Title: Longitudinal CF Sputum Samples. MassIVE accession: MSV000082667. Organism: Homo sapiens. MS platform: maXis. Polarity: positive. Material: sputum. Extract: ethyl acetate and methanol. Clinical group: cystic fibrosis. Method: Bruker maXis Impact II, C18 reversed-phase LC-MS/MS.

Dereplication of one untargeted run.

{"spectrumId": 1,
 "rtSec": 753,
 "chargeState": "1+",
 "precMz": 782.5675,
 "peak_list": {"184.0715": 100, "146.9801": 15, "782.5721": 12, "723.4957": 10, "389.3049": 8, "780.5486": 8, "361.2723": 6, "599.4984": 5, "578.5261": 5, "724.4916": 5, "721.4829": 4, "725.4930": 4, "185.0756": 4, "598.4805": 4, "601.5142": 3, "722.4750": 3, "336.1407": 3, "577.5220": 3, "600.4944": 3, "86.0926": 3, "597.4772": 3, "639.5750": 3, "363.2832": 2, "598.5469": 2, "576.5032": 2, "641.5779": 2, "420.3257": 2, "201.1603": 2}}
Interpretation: Ion formula C42H82NNaO8P+; adduct and structure open. Class: Glycerophospholipids. Confidence 0.97.
Assigned peaks: 146.9801 C2H5NaO4P+ | 361.2723 C23H37O3+ | 782.5721 precursor

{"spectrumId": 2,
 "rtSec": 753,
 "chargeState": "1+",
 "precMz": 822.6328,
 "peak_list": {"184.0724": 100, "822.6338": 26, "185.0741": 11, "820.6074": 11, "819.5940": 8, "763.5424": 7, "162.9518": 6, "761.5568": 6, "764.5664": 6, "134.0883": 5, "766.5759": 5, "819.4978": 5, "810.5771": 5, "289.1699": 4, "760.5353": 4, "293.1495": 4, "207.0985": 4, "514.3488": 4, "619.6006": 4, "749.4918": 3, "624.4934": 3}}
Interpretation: ether phosphatidylcholine; PC O-40:5; C48H88NO7P; [M+H]+. Only the total of carbons and double bonds is known.
Assigned peaks: 293.1495 C13H26O5P+ | 822.6338 precursor

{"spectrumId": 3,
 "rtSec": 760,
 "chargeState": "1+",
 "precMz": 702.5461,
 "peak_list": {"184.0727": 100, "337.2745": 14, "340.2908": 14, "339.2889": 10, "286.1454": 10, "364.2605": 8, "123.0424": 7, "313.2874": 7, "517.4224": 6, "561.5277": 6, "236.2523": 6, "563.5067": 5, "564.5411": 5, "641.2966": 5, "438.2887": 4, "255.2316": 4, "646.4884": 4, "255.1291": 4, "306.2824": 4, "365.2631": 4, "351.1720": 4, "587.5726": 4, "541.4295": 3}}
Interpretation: Ion formula C39H77NO7P+; adduct and structure open. Class: Glycerophospholipids. Confidence 0.96.
Assigned peaks: 123.0424 C7H7O2+ | 255.2316 C16H31O2+ | 313.2874 C23H37+ | 337.2745 C24H35N+• | 339.2889 C21H39O3+

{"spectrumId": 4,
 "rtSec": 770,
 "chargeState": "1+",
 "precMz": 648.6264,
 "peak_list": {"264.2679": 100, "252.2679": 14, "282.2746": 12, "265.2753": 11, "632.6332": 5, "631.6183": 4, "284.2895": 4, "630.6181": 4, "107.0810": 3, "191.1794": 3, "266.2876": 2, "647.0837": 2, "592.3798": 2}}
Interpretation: Likely formula C42H81NO3 ([M+H]+, ion C42H82NO3+). Class: Sphingolipids. Confidence 0.98.
Assigned peaks: 252.2679 C17H34N+ | 264.2679 C18H34N+ | 630.6181 C42H80NO2+ (H2O lost)

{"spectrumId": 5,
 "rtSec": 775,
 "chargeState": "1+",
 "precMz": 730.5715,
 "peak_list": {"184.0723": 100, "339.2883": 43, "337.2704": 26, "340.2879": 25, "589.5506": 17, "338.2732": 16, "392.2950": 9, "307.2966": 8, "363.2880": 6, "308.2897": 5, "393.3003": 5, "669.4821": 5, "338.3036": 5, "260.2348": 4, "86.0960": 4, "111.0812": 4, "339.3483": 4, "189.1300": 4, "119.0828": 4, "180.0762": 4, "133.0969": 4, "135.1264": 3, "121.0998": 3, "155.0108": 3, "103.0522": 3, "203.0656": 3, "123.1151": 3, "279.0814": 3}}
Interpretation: Ion formula C41H81NO7P+; adduct and structure open. Class: Glycerophospholipids. Confidence 1.00.
Assigned peaks: 86.0960 C5H12N+ | 260.2348 C18H30N+ | 307.2966 C21H39O+ | 337.2704 C21H37O3+ | 338.3036 C21H40NO2+ | 339.2883 C21H39O3+ | 363.2880 C23H39O3+ | 392.2950 C27H38NO+ | 589.5506 C39H73O3+

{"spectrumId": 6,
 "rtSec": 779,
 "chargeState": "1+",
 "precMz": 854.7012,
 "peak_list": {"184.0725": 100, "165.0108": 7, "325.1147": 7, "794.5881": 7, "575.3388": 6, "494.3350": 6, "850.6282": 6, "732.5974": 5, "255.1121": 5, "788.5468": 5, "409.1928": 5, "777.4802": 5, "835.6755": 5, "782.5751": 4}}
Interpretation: [M+H]+ of PC O-42:3, C50H96NO7P (rule-based lipid annotation).
Assigned peaks: 255.1121 C13H20O3P+

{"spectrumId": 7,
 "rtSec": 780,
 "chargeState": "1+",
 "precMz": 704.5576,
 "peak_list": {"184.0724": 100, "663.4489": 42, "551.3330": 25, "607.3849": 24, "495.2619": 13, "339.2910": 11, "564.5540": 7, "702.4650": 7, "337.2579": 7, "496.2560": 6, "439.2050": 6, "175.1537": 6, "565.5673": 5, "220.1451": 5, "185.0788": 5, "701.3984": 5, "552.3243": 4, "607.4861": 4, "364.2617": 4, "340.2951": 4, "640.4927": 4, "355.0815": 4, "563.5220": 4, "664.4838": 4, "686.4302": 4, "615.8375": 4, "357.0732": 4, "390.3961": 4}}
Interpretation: Level 3: PC O-31:1 | C39H78NO7P | [M+H]+.
Assigned peaks: 339.2910 C24H37N+• | 364.2617 C25H34NO+

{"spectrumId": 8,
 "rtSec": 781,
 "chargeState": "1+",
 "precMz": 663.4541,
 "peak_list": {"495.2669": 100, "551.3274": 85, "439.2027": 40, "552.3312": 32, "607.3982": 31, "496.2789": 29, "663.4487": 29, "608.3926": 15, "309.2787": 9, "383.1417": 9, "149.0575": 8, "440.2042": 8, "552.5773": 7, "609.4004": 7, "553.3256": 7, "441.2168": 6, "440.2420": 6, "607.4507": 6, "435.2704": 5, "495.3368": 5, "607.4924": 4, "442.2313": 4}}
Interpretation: [M+H]+ of Tris(2,4-di-tert-butylphenyl)phosphate (C42H63O4P); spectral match. CC(C)(C)c1ccc(OP(=O)(Oc2ccc(C(C)(C)C)cc2C(C)(C)C)Oc2ccc(C(C)(C)C)cc2C(C)(C)C)c(C(C)(C)C)c1. (Organic phosphoric acids and derivatives).
Assigned peaks: 439.2027 C26H32O4P+ | 551.3274 C34H48O4P+ | 608.3926 C38H57O4P+• | 609.4004 C38H58O4P+ (C4H6 lost) | 663.4487 precursor
